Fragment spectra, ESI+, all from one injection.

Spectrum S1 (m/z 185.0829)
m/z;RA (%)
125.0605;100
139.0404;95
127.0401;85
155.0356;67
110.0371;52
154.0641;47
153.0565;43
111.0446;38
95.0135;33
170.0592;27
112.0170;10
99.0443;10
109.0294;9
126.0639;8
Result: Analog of 1,2,3-trimethoxybenzene (COc1cccc(OC)c1OC); mass difference +15.9949, +O. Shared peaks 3, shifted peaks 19. Formula C9H12O4, [M+H]+. The link is tentative. Elutes at 3.0 min.
Peaks: 155.0356: C7H7O4+ (loss of C2H6) | 139.0404: C7H7O3+ (loss of C2H6O) | 127.0401: C6H7O3+ (loss of C3H6O) | 125.0605: C7H9O2+ (loss of C2H4O2) | 111.0446: C6H7O2+ (loss of C3H6O2) | 109.0294: C6H5O2+ (loss of C3H8O2) | 99.0443: C5H7O2+ (loss of C4H6O2) | 95.0135: C5H3O2+ (loss of C4H10O2)

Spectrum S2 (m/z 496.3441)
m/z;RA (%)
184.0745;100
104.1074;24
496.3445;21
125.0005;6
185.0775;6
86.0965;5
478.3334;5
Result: LPC 16:0, C24H51NO7P, [M]+ (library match). (lysophosphatidylcholine). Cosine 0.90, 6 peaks. Elutes at 6.5 min.
Peaks: 496.3445: C24H51NO7P+ (precursor) | 478.3334: C24H49NO6P+ (loss of H2O) | 125.0005: C2H6O4P+ | 104.1074: C5H14NO+ | 86.0965: C5H12N+

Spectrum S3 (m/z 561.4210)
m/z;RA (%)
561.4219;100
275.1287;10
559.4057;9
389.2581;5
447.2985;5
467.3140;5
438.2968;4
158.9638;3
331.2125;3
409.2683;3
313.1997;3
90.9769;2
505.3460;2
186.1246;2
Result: Not annotated. Elutes at 10.0 min.

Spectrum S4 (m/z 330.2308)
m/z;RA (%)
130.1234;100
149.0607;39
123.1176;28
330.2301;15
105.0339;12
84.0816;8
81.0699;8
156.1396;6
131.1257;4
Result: Likely formula C17H31NO5 ([M+H]+, ion C17H32NO5+). Elutes at 2.8 min.
Peaks: 330.2301: C17H32NO5+ (precursor) | 156.1396: C9H18NO+ (loss of C8H14O4) | 149.0607: C9H9O2+ (loss of C8H23NO3) | 130.1234: C7H16NO+ | 123.1176: C9H15+ | 105.0339: C7H5O+ | 84.0816: C5H10N+ | 81.0699: C6H9+

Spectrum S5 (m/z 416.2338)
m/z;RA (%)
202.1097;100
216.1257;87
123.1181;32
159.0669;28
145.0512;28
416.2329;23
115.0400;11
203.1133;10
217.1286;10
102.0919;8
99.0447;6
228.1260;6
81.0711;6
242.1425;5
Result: Likely formula C20H33NO8 ([M+H]+, ion C20H34NO8+). Elutes at 3.0 min.
Peaks: 416.2329: C20H34NO8+ (precursor) | 228.1260: C11H18NO4+ (loss of C9H16O4) | 216.1257: C10H18NO4+ | 202.1097: C9H16NO4+ | 159.0669: C7H11O4+ | 145.0512: C6H9O4+ | 123.1181: C9H15+ | 115.0400: C5H7O3+ | 102.0919: C5H12NO+ | 99.0447: C5H7O2+ | 81.0711: C6H9+

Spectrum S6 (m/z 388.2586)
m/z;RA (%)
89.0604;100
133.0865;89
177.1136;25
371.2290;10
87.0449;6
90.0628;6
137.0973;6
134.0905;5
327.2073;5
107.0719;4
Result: Octaethylene glycol, OCCOCCOCCOCCOCCOCCOCCOCCO; C16H34O9, [M+NH4]+. No standard was run. Likely class: Organooxygen compounds. Elutes at 2.8 min.
Structure candidates for C16H34O9 [M+NH4]+, most likely first: Octaethylene glycol, OCCOCCOCCOCCOCCOCCOCCOCCO 0.91 | something else 0.09
Peaks: 371.2290: C16H35O9+ (loss of NH3) | 177.1136: C8H17O4+ (*CCOCCOCCOCCO) | 137.0973: C9H13O+ | 133.0865: C6H13O3+ (*CCOCCOCCO) | 107.0719: C4H11O3+ (*OCCOCCO) | 89.0604: C4H9O2+ (*CCOCCO) | 87.0449: C4H7O2+

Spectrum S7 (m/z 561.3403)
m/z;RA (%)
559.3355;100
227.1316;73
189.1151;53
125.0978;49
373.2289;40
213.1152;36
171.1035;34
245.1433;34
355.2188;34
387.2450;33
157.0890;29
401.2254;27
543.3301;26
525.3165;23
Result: Formula only (level 4): C31H41FN8O, [M+H]+. Elutes at 5.5 min.
Peaks: 543.3301: C31H40FN8+ (loss of H2O) | 245.1433: C15H18FN2+ | 171.1035: C7H12FN4+ | 157.0890: C6H10FN4+ | 125.0978: C8H13O+

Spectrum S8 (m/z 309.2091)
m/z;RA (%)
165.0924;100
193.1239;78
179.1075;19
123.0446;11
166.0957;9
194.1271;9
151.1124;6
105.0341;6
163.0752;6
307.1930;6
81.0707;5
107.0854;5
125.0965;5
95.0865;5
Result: Likely formula C18H28O4 ([M+H]+, ion C18H29O4+). Elutes at 6.4 min.
Peaks: 193.1239: C12H17O2+ (loss of C6H12O2) | 179.1075: C11H15O2+ (loss of C7H14O2) | 165.0924: C10H13O2+ (loss of C8H16O2) | 163.0752: C10H11O2+ (loss of C8H18O2) | 151.1124: C10H15O+ (loss of C8H14O3) | 125.0965: C8H13O+ (loss of C10H16O3) | 123.0446: C7H7O2+ (loss of C11H22O2) | 107.0854: C8H11+ | 105.0341: C7H5O+ | 95.0865: C7H11+ | 81.0707: C6H9+

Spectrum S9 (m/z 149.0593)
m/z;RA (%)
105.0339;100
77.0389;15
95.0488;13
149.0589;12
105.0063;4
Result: Ion formula C9H9O2+; adduct and structure open. Elutes at 12.5 min.
Structure candidates, most likely first: 2-Hydroxyethyl benzoate, O=C(OCCO)c1ccccc1 as [M+H-H2O]+ 0.24 | Vinyl benzoate, C=COC(=O)c1ccccc1 as [M+H]+ 0.16 | something else 0.60
Peaks: 149.0589: C9H9O2+ (precursor) | 105.0339: C7H5O+ (loss of C2H4O) | 95.0488: C6H7O+ (loss of C3H2O) | 77.0389: C6H5+ (loss of C3H4O2)

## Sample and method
Source: Homo sapiens
Acquired on: impact
Study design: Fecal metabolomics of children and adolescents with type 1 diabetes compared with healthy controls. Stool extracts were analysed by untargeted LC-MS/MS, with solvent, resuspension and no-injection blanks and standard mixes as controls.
Method: C18 reverse phase, positive ESI, Bruker Maxis Impact
Material: feces
Clinical group: healthy
Extract: methanol-water (1:1)
Dataset: SEED Grants - - Fecal
Repository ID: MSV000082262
